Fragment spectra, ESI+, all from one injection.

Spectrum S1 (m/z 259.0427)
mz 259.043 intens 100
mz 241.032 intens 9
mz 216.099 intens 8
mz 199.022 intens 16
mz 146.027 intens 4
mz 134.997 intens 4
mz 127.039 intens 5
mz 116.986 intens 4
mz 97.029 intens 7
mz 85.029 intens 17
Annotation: C8H12NaO8+; most likely C8H12O8 as [M+Na]+. No structure assigned. Confidence 0.94. Retention time: 1.9 min.
Annotated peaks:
m/z 85.029 C4H5O2+
m/z 97.029 C5H5O2+
m/z 127.039 C6H7O3+
m/z 199.022 C6H8NaO6+ (loss of C2H4O2)
m/z 241.032 C8H10NaO7+ (loss of H2O)
m/z 259.043 C8H12NaO8+ (precursor)

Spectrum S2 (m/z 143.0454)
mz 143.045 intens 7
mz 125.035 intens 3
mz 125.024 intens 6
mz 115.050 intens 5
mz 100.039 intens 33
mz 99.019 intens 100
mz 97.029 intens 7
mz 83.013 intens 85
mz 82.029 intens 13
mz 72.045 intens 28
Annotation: Composition C5H7N2O3+; not identified further. Possibly formed in the source. Confidence 1.00. Retention time: 2.2 min.
Annotated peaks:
m/z 72.045 C3H6NO+ (loss of C2HNO2)
m/z 82.029 C4H4NO+ (loss of CH3NO2)
m/z 83.013 C4H3O2+ (loss of CH4N2O)
m/z 99.019 C3H3N2O2+ (loss of C2H4O)
m/z 100.039 C4H6NO2+ (loss of HNCO)
m/z 115.050 C4H7N2O2+ (loss of CO)
m/z 143.045 C5H7N2O3+ (precursor)

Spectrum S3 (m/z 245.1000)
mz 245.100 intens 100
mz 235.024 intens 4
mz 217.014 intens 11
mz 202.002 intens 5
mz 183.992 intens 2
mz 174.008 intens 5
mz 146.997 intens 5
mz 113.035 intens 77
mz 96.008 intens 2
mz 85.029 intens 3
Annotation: Unknown. Retention time: 2.2 min.

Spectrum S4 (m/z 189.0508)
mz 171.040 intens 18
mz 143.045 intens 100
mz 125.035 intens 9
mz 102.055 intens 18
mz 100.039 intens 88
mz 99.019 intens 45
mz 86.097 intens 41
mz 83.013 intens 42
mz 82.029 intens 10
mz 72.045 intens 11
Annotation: C6H9N2O5+; most likely C6H8N2O5 as [M+H]+. No structure assigned. Confidence 0.83. Retention time: 2.2 min.
Ranked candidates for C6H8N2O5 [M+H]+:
O=C1NC(=O)C(CC(O)C(=O)O)N1 (in silico): 0.18
none of these: 0.82
Annotated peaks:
m/z 72.045 C3H6NO+
m/z 82.029 C4H4NO+
m/z 83.013 C4H3O2+
m/z 99.019 C3H3N2O2+ (loss of C3H6O3)
m/z 100.039 C4H6NO2+ (loss of C2H3NO3)
m/z 102.055 C4H8NO2+ (loss of C2HNO3)
m/z 125.035 C5H5N2O2+ (loss of CH2O2 + H2O)
m/z 143.045 C5H7N2O3+ (loss of CH2O2)
m/z 171.040 C6H7N2O4+ (loss of H2O)

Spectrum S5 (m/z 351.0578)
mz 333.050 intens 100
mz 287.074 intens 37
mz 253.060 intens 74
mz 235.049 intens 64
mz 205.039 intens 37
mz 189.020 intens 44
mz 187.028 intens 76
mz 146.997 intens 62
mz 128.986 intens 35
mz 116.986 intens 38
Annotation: No confident match or formula. Retention time: 2.6 min.

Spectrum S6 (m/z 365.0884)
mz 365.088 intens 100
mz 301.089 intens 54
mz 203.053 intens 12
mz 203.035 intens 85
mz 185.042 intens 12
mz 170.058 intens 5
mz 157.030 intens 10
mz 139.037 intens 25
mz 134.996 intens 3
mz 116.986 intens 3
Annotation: C12H22NaO9S+; most likely C12H22O9S as [M+Na]+. No structure assigned. Confidence 0.97. Retention time: 2.9 min.
Ranked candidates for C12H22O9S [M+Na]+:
C[S+]([O-])CCCC(OC1OC(CO)C(O)C(O)C1O)C(=O)O (in silico): 0.11
none of these: 0.89
Annotated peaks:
m/z 139.037 C5H8NaO3+
m/z 157.030 C5H10NaO2S+
m/z 203.035 C6H12NaO4S+
m/z 203.053 C6H12NaO6+
m/z 301.089 C11H18NaO8+ (loss of CH4OS)
m/z 365.088 C12H22NaO9S+ (precursor)

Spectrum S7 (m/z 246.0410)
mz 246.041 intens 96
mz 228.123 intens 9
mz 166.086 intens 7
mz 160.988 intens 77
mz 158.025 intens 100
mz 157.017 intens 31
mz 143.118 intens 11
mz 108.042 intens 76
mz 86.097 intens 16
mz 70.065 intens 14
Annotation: C7H13NNaO5S+; most likely C7H13NO5S as [M+Na]+. No structure assigned. Confidence 0.99. Retention time: 3.2 min.
Annotated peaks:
m/z 70.065 C4H8N+
m/z 86.097 C5H12N+
m/z 108.042 C4H7NNaO+
m/z 157.017 C3H9O5S+ (loss of C4H4NNa)
m/z 158.025 C4H9NNaO2S+ (loss of C3H4O3)
m/z 160.988 C3H6NaO4S+ (loss of C4H7NO)
m/z 246.041 C7H13NNaO5S+ (precursor)

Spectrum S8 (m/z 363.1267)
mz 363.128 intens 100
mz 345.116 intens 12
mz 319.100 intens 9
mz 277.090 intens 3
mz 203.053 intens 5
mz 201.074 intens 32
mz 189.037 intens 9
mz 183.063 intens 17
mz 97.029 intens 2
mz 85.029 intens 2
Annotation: C13H24NaO10+; most likely C13H24O10 as [M+Na]+. No structure assigned. Confidence 0.98. Retention time: 3.2 min.
Annotated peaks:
m/z 85.029 C4H5O2+
m/z 97.029 C5H5O2+
m/z 183.063 C7H12NaO4+
m/z 189.037 C5H10NaO6+
m/z 201.074 C7H14NaO5+
m/z 203.053 C6H12NaO6+
m/z 277.090 C9H18NaO8+ (loss of C4H6O2)
m/z 319.100 C11H20NaO9+ (loss of C2H4O)
m/z 345.116 C13H22NaO9+ (loss of H2O)
m/z 363.128 C13H24NaO10+ (precursor)

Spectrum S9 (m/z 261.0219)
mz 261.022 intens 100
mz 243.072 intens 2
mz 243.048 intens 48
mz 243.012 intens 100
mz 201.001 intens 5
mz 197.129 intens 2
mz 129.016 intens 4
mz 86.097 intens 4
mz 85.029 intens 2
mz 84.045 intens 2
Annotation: C7H10NaO9+; most likely C7H10O9 as [M+Na]+. No structure assigned. Confidence 0.91. Retention time: 3.3 min.
Annotated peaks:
m/z 129.016 C3H6NaO4+
m/z 201.001 C5H6NaO7+ (loss of C2H4O2)
m/z 243.012 C7H8NaO8+ (loss of H2O)
m/z 261.022 C7H10NaO9+ (precursor)

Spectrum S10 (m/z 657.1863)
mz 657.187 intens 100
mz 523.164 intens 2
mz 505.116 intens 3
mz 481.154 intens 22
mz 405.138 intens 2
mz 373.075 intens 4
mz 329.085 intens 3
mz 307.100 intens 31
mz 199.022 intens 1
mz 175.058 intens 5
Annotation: C23H38NaO20+; most likely C23H38O20 as [M+Na]+. No structure assigned. Confidence 0.94. Retention time: 3.3 min.
Annotated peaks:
m/z 175.058 C5H12NaO5+
m/z 307.100 C10H20NaO9+
m/z 329.085 C12H18NaO9+
m/z 373.075 C13H18NaO11+
m/z 481.154 C17H30NaO14+
m/z 505.116 C18H26NaO15+
m/z 523.164 C19H32NaO15+
m/z 657.187 C23H38NaO20+ (precursor)

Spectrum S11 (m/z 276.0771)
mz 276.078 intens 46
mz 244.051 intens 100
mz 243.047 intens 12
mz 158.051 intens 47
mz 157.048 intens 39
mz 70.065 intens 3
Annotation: Not annotated. Retention time: 3.8 min.

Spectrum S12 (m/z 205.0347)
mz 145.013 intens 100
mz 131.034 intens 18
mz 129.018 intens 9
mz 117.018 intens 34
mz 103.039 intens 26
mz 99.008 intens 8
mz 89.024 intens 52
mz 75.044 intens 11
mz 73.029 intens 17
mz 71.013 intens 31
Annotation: Ion formula probably C7H9O7+. Confidence 0.81. Retention time: 3.9 min.
Annotated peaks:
m/z 71.013 C3H3O2+
m/z 73.029 C3H5O2+
m/z 75.044 C3H7O2+
m/z 89.024 C3H5O3+
m/z 99.008 C4H3O3+
m/z 103.039 C4H7O3+
m/z 117.018 C4H5O4+ (loss of C3H4O3)
m/z 129.018 C5H5O4+ (loss of C2H4O3)
m/z 131.034 C5H7O4+ (loss of C2H2O3)
m/z 145.013 C5H5O5+ (loss of C2H4O2)

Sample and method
Species named by the depositors: Solanum lycopersicum
Mass spectrometer: Q Exactive
Study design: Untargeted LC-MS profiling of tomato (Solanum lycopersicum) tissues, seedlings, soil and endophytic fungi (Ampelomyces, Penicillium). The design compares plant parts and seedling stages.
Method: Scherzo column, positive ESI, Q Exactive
Extract: methanol-water (1:1)
Study: Tomato Endophyte Positive Mode
